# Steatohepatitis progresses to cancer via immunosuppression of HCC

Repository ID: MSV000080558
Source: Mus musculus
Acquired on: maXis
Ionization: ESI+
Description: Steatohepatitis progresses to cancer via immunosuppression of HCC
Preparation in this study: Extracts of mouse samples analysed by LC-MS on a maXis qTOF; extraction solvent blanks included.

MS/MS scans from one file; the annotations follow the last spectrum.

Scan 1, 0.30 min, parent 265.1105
81.0448 <0.02>,
85.0320 <0.01>,
112.1133 <0.01>,
116.0690 <0.03>,
118.0868 <0.03>,
122.0709 <1.00> <C6H8N3+>,
123.0729 <0.08>,
127.0416 <0.02>,
144.0474 <0.32> <C6H10NOS+>,
145.0501 <0.04>,
148.0944 <0.01>,
162.0284 <0.01>,
173.0430 <0.04>,
182.0771 <0.01>,
203.0396 <0.02>,
228.0946 <0.02>,
248.1121 <0.05>,
265.1098 <0.19> <precursor>
Scan 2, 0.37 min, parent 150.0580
87.0277 <0.01>,
102.0551 <0.09> <C4H8NO2+ (CH4S lost)>,
104.0533 <0.58> <C4H10NS+ (CH2O2 lost)>,
105.0564 <0.02>,
106.0496 <0.01>,
128.0204 <0.01>,
133.0314 <0.50> <C5H9O2S+ (NH3 lost)>,
134.0320 <0.02>,
135.0282 <0.02>,
150.0578 <1.00> <precursor>
Scan 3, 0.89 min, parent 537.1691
113.0328 <0.01>,
136.0619 <0.11> <C5H6N5+>,
136.1329 <0.01>,
137.0454 <1.00> <C5H5N4O+>,
138.0490 <0.09>,
139.0448 <0.01>,
152.0640 <0.02>,
161.0826 <0.02>,
175.1131 <0.02>,
261.1451 <0.02>,
268.1036 <0.22> <C10H14N5O4+>,
269.0892 <0.27> <C11H9N8O+>,
270.0845 <0.05>,
273.1146 <0.01>,
454.1788 <0.01>,
534.2455 <0.01>,
535.1735 <0.02>,
535.2765 <0.02>
Scan 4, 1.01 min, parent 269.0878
119.0342 <0.01>,
133.0505 <0.01>,
136.0617 <0.27>,
137.0458 <1.00> <C5H5N4O+ (*n1cnc2c(=O)nc[nH]c21)>,
138.0484 <0.07>,
152.0561 <0.04>
Scan 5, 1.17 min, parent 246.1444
86.0977 <0.12>,
87.0553 <0.06> <C3H7N2O+>,
118.0853 <0.29> <C5H12NO2+>,
129.1035 <0.08>,
132.1013 <0.14> <C6H14NO2+>,
141.1005 <0.12>,
166.0856 <0.26> <C9H12NO2+ (CH8N2O2 lost)>,
174.0831 <0.05>,
175.1092 <0.13> <C10H13N3+•>,
183.1103 <0.07>,
187.1078 <0.28> <C8H15N2O3+ (C2H5NO lost)>,
200.1385 <0.24> <C9H18N3O2+ (CH2O2 lost)>,
212.0900 <0.39>,
226.1444 <0.05>,
228.1324 <0.13>,
229.1167 <0.65> <C10H17N2O4+ (NH3 lost)>,
230.1250 <0.06>,
246.1434 <1.00> <precursor>
Scan 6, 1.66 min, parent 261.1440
84.0454 <0.08>,
84.0827 <0.02>,
86.0973 <0.10>,
102.0554 <0.04> <C4H8NO2+>,
129.1022 <0.02>,
132.1019 <0.15> <C6H14NO2+>,
133.1067 <0.01>,
143.1178 <0.04> <C7H15N2O+>,
171.1110 <0.03>,
175.1168 <0.02>,
197.1283 <0.14> <C10H17N2O2+ (CH2O2 + H2O lost)>,
198.1288 <0.01>,
215.1425 <0.02>,
225.1223 <0.02>,
242.1491 <0.01>,
243.1333 <1.00> <C11H19N2O4+ (H2O lost)>,
244.1373 <0.09>,
261.1445 <0.17> <precursor>
Scan 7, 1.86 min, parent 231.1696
84.0812 <0.02> <C5H10N+>,
86.0971 <0.24> <C5H12N+>,
87.0993 <0.01>,
101.0694 <0.01>,
112.0888 <0.01>,
116.0701 <0.01>,
118.0862 <0.02> <C5H12NO2+>,
120.0828 <0.01>,
129.1019 <0.04> <C6H13N2O+>,
130.0868 <0.02> <C6H12NO2+>,
132.1016 <0.12> <C6H14NO2+ (C5H9NO lost)>,
147.1120 <0.05> <C6H15N2O2+ (C5H8O lost)>,
185.1631 <0.06>,
187.1455 <0.02>,
203.1769 <0.01>,
213.1636 <0.01>,
215.1438 <0.01>,
231.1694 <1.00> <precursor>
Scan 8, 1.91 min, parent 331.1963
86.0969 <0.55> <C5H12N+>,
116.0700 <0.16> <C5H10NO2+>,
129.1024 <0.12> <C6H13N2O+>,
136.0759 <0.09> <C8H10NO+>,
141.1004 <0.14>,
152.0697 <0.08> <C8H10NO2+>,
185.1631 <0.38>,
186.1235 <0.68> <C8H16N3O2+>,
187.1265 <0.08>,
200.1031 <0.13> <C8H14N3O3+>,
201.1211 <0.12>,
203.1374 <0.09>,
213.1585 <1.00> <C11H21N2O2+>,
214.1178 <0.69> <C9H16N3O3+>,
313.1877 <0.07> <C14H25N4O4+ (H2O lost)>,
314.1734 <0.10>,
314.2102 <0.07>,
331.1964 <0.28> <precursor>
Scan 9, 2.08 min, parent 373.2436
84.0463 <0.09>,
84.0808 <0.06> <C5H10N+>,
86.0973 <0.47>,
114.0683 <0.12>,
120.0805 <0.10> <C8H10N+>,
129.1024 <0.22> <C6H13N2O+>,
130.0496 <0.21> <C5H8NO3+>,
147.0757 <1.00> <C5H11N2O3+>,
148.0792 <0.06>,
156.0769 <0.09> <C6H10N3O2+>,
159.0779 <0.06>,
187.1063 <0.12>,
199.1808 <0.31> <C11H23N2O+>,
227.1756 <0.35> <C12H23N2O2+>,
260.1600 <0.23> <C11H22N3O4+>,
371.1602 <0.17>,
371.2234 <0.09>,
373.2426 <0.46> <precursor>
Scan 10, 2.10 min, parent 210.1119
91.0566 <0.01>,
96.0451 <0.03>,
107.0509 <0.02>,
119.0482 <0.06> <C8H7O+ (C3H9NO2 lost)>,
120.0828 <0.04>,
121.0673 <0.01>,
123.0444 <0.01> <C7H7O2+ (C4H9NO lost)>,
136.0757 <0.82> <C8H10NO+ tyrosine immonium>,
137.0775 <0.04>,
147.0434 <0.03> <C9H7O2+ (C2H9NO lost)>,
151.0745 <0.09> <C9H11O2+ (C2H5NO lost)>,
152.0762 <0.01>,
156.0780 <0.01>,
165.0910 <0.01> <C10H13O2+ (CH3NO lost)>,
175.1202 <0.02>,
193.0852 <0.33> <C11H13O3+ (NH3 lost)>,
194.0868 <0.02>,
210.1115 <1.00> <precursor>
Scan 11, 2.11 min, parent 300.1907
86.0970 <1.00> <C5H12N+>,
114.0670 <0.24>,
116.0700 <0.76> <C5H10NO2+>,
120.0828 <0.11>,
129.1017 <0.19> <C6H13N2O+>,
141.1045 <0.16>,
156.0755 <0.10> <C6H10N3O2+>,
157.1331 <0.31> <C8H17N2O+>,
175.1184 <0.17>,
185.1276 <0.19> <C9H17N2O2+>,
186.0869 <0.13> <C7H12N3O3+>,
189.1234 <0.11> <C8H17N2O3+>,
199.1796 <0.52> <C11H23N2O+>,
201.1248 <0.13> <C12H15N3+•>,
210.1235 <0.15> <C10H16N3O2+ (C4H10O2 lost)>,
227.1745 <0.60> <C12H23N2O2+ (C2H3NO2 lost)>,
229.1519 <0.15>,
300.1905 <0.32> <precursor>
Scan 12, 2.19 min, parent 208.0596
116.0498 <0.02>,
134.0598 <0.03>,
144.0441 <0.04> <C9H6NO+ (CH2O2 + H2O lost)>,
148.0384 <0.02>,
162.0545 <1.00> <C9H8NO2+ (CH2O2 lost)>,
163.0576 <0.07>,
190.0490 <0.33> <C10H8NO3+ (H2O lost)>,
191.0531 <0.02>,
208.0594 <0.41> <precursor>
Scan 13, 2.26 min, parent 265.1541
86.0969 <0.04> <C5H12N+>,
104.0529 <0.01>,
116.0712 <0.07> <C5H10NO2+>,
117.0742 <0.02>,
120.0803 <0.13> <C8H10N+>,
121.0840 <0.03>,
129.1013 <0.01>,
143.1170 <0.01>,
147.1118 <0.01>,
149.0620 <0.01>,
166.0865 <0.35> <C9H12NO2+ (C5H9NO lost)>,
167.0888 <0.04>,
219.1500 <0.03>,
246.0929 <0.01>,
247.1496 <0.01>,
248.1446 <0.01>,
263.1366 <0.02>,
265.1544 <1.00> <precursor>
Scan 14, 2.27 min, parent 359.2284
86.0968 <0.93> <C5H12N+>,
116.0696 <0.37> <C5H10NO2+>,
118.0860 <0.44> <C5H12NO2+>,
129.1014 <0.26> <C6H13N2O+>,
132.1021 <0.81> <C6H14NO2+>,
138.0917 <0.25> <C8H12NO+>,
182.1277 <0.27> <C9H16N3O+>,
183.1134 <0.67> <C9H15N2O2+>,
197.1254 <0.28>,
200.1400 <0.36>,
201.1233 <1.00> <C9H17N2O3+>,
214.1543 <0.36> <C10H20N3O2+>,
229.1166 <0.61>,
242.1502 <0.24> <C11H20N3O3+>,
341.2161 <0.60> <C16H29N4O4+ (H2O lost)>,
342.2012 <0.62> <C16H28N3O5+ (NH3 lost)>,
357.1776 <0.24>,
359.2283 <0.72> <precursor>
Scan 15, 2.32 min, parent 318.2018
86.0975 <0.78>,
116.0706 <0.15> <C5H10NO2+>,
120.0791 <0.21>,
129.1022 <0.43> <C6H13N2O+>,
130.0872 <0.25>,
132.1020 <0.16> <C6H14NO2+>,
147.1159 <0.16> <C11H15+>,
159.1133 <0.53> <C7H15N2O2+>,
173.1288 <0.61> <C8H17N2O2+>,
187.1072 <0.72> <C8H15N2O3+>,
188.1138 <0.20>,
201.1227 <1.00> <C9H17N2O3+>,
205.1151 <0.15>,
219.1331 <0.18> <C9H19N2O4+ (C5H9NO lost)>,
316.1366 <0.18>,
316.1927 <0.15>,
316.2233 <0.20>,
318.2008 <0.61> <precursor>
Scan 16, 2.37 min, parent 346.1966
86.0971 <0.41> <C5H12N+>,
118.0880 <0.14>,
120.0800 <0.14> <C8H10N+>,
127.0878 <0.11>,
132.1012 <0.13> <C6H14NO2+>,
136.0757 <0.11> <C8H10NO+>,
142.0852 <0.12> <C7H12NO2+>,
156.1024 <0.11> <C8H14NO2+>,
187.1080 <0.68> <C8H15N2O3+>,
201.1226 <1.00> <C9H17N2O3+>,
202.1278 <0.14>,
203.1207 <0.15>,
215.1015 <0.59> <C9H15N2O4+>,
229.1171 <0.67> <C10H17N2O4+>,
231.1168 <0.13>,
247.1295 <0.18> <C10H19N2O5+ (C5H9NO lost)>,
344.1869 <0.12>,
346.1963 <0.52> <precursor>
Scan 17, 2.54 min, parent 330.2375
84.0820 <0.06>,
86.0974 <0.35>,
110.0715 <0.04>,
120.0821 <0.07>,
129.1012 <0.09> <C6H13N2O+>,
130.0827 <0.05>,
132.1014 <0.08> <C6H14NO2+>,
136.0758 <0.06> <C8H10NO+>,
171.1200 <0.06>,
171.1479 <0.62> <C9H19N2O+>,
172.1505 <0.11>,
173.1281 <0.36> <C8H17N2O2+>,
199.1442 <1.00> <C10H19N2O2+>,
200.1458 <0.13>,
201.1230 <0.47> <C9H17N2O3+>,
213.1592 <0.06> <C11H21N2O2+>,
231.1709 <0.23> <C11H23N2O3+ (C5H9NO lost)>,
330.2375 <0.24> <precursor>
Scan 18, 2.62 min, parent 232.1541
86.0977 <0.26>,
87.0989 <0.07>,
120.0814 <0.07> <C8H10N+>,
132.1014 <0.10> <C6H14NO2+>,
133.1025 <0.12>,
152.1082 <0.07>,
173.0889 <0.06>,
185.1624 <0.06>,
186.1686 <0.07>,
188.0549 <0.06>,
188.1227 <0.06>,
196.1297 <0.24>,
197.1288 <0.10>,
212.0724 <0.07>,
214.1429 <1.00> <C11H20NO3+ (H2O lost)>,
215.1508 <0.08>,
217.1620 <0.10>,
232.1528 <0.62> <precursor>
Scan 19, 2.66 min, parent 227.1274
86.0965 <0.02>,
119.0871 <0.03>,
121.1009 <0.60> <C9H13+>,
122.1038 <0.04>,
129.1042 <0.03>,
131.0865 <0.04>,
135.1159 <0.05> <C10H15+ (C2H4O4 lost)>,
145.1019 <0.04> <C11H13+ (CH6O4 lost)>,
149.0970 <0.07>,
163.1119 <0.17> <C11H15O+ (CH2O2 + H2O lost)>,
167.1067 <0.06> <C10H15O2+ (C2H4O2 lost)>,
181.1216 <0.19> <C11H17O2+ (CH2O2 lost)>,
182.1297 <0.04>,
191.1059 <0.36> <C12H15O2+ (2 H2O lost)>,
192.1092 <0.06>,
193.1192 <0.03>,
209.1173 <0.37> <C12H17O3+ (H2O lost)>,
227.1271 <1.00> <precursor>
Scan 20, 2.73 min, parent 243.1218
86.0964 <0.06>,
119.0859 <0.20> <C9H11+>,
125.0598 <0.04> <C7H9O2+>,
133.1008 <0.08> <C10H13+>,
137.0960 <0.09> <C9H13O+>,
145.1020 <0.04>,
146.1175 <0.05>,
161.0974 <0.19>,
165.0903 <0.40> <C10H13O2+ (C2H6O3 lost)>,
166.0942 <0.04>,
179.1058 <0.74> <C11H15O2+ (CH2O2 + H2O lost)>,
180.1101 <0.08>,
189.0909 <0.06> <C12H13O2+ (3 H2O lost)>,
197.1136 <0.04>,
207.1011 <0.21> <C12H15O3+ (2 H2O lost)>,
225.1110 <1.00> <C12H17O4+ (H2O lost)>,
226.1152 <0.14>,
243.1225 <0.08> <precursor>

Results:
1 (265.1105): Ion formula C12H17N4OS+; adduct and structure open. Likely class: Diazines.
2 (150.0580): Ion formula C5H12NO2S+; adduct and structure open. Likely class: Carboxylic acids and derivatives.
3 (537.1691): Ion formula C20H25N8O10+; adduct and structure open. Likely class: Purine nucleosides.
Candidates for C10H12N4O5 [2M+H]+, with the chance of each: Inosine, O=c1nc[nH]c2c1ncn2C1OC(CO)C(O)C1O (30%); something else (70%)
4 (269.0878): C10H12N4O5, seen as [M+H]+; assigned to Inosine, O=c1nc[nH]c2c1ncn2C1OC(CO)C(O)C1O. Likely class: Purine nucleosides.
Candidates for C10H12N4O5 [M+H]+, with the chance of each: Inosine, O=c1nc[nH]c2c1ncn2C1OC(CO)C(O)C1O (91%); something else (9%)
5 (246.1444): Ion C10H20N3O4+, likely [M+H]+ of C10H19N3O4; structure open. Likely class: Carboxylic acids and derivatives.
Candidates for C10H19N3O4 [M+H]+, with the chance of each: Asparaginyl-Isoleucine, CCC(C)C(NC(=O)C(N)CC(N)=O)C(=O)O (11%); Asn-Leu, CC(C)CC(NC(=O)C(N)CC(N)=O)C(=O)O (4%); something else (85%)
6 (261.1440): Ion formula C11H21N2O5+; adduct and structure open.
7 (231.1696): Ion C11H23N2O3+, likely [M+H]+ of C11H22N2O3; structure open. Likely class: Carboxylic acids and derivatives.
8 (331.1963): Ion C14H27N4O5+, likely [M+H]+ of C14H26N4O5; structure open.
9 (373.2436): Ion C17H33N4O5+, likely [M+H]+ of C17H32N4O5; structure open.
10 (210.1119): [M+H]+ of Tyrosine ethyl ester (C11H15NO3); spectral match. CCOC(=O)C(N)Cc1ccc(O)cc1. Compound class: Organic acids and derivatives > Carboxylic acids and derivatives.
11 (300.1907): Ion C14H26N3O4+, likely [M+H]+ of C14H25N3O4; structure open.
12 (208.0596): Ion C10H10NO4+, likely [M+H]+ of C10H9NO4; structure open.
Candidates for C10H9NO4 [M+H]+, with the chance of each: 2-(6-hydroxy-2-oxo-1,3-dihydroindol-3-yl)acetic acid, O=C(O)CC1C(=O)Nc2cc(O)ccc21 (8%); 2-(7-hydroxy-2-oxo-1,3-dihydroindol-3-yl)acetic acid, O=C(O)CC1C(=O)Nc2c(O)cccc21 (7%); 2-(5-hydroxy-2-oxo-1,3-dihydroindol-3-yl)acetic acid, O=C(O)CC1C(=O)Nc2ccc(O)cc21 (in silico) (5%); something else (80%)
13 (265.1541): Ion C14H21N2O3+, likely [M+H]+ of C14H20N2O3; structure open. Likely class: Carboxylic acids and derivatives.
Candidates for C14H20N2O3 [M+H]+, with the chance of each: Valylphenylalanine, CC(C)C(N)C(=O)NC(Cc1ccccc1)C(=O)O (30%); something else (70%)
14 (359.2284): Ion C16H31N4O5+, likely [M+H]+ of C16H30N4O5; structure open.
15 (318.2018): Ion C14H28N3O5+, likely [M+H]+ of C14H27N3O5; structure open. Likely class: Carboxylic acids and derivatives.
Candidates for C14H27N3O5 [M+H]+, with the chance of each: Ser-Val-Ile, CCC(C)C(NC(=O)C(NC(=O)C(N)CO)C(C)C)C(=O)O (12%); Ser-Val-Leu, CC(C)CC(NC(=O)C(NC(=O)C(N)CO)C(C)C)C(=O)O (6%); something else (82%)
16 (346.1966): Ion C15H28N3O6+, likely [M+H]+ of C15H27N3O6; structure open.
17 (330.2375): Ion C16H32N3O4+, likely [M+H]+ of C16H31N3O4; structure open.
Candidates for C16H31N3O4 [M+H]+, with the chance of each: Val-Val-Ile, CCC(C)C(NC(=O)C(NC(=O)C(N)C(C)C)C(C)C)C(=O)O (16%); Val-Val-Leu, CC(C)CC(NC(=O)C(NC(=O)C(N)C(C)C)C(C)C)C(=O)O (12%); something else (72%)
18 (232.1541): Ion formula C11H22NO4+; adduct and structure open.
19 (227.1274): Ion formula C12H19O4+; adduct and structure open.
20 (243.1218): Ion C12H19O5+, likely [M+H]+ of C12H18O5; structure open.
Candidates for C12H18O5 [M+H]+, with the chance of each: O=C(O)CCC12CCCCC1(O)OC(=O)CC2 (10%); O=C(O)CCC1(CCC(=O)O)CCCCC1=O (9%); O=C(O)CCCCC1C(=O)CCC1CC(=O)O (in silico) (7%); CC1CCC(CC(=O)O)C(CCC(=O)O)C1=O (5%); 3-[3-(2-carboxyethyl)-2-oxocyclohexyl]propanoic acid, O=C(O)CCC1CCCC(CCC(=O)O)C1=O (4%); something else (65%)
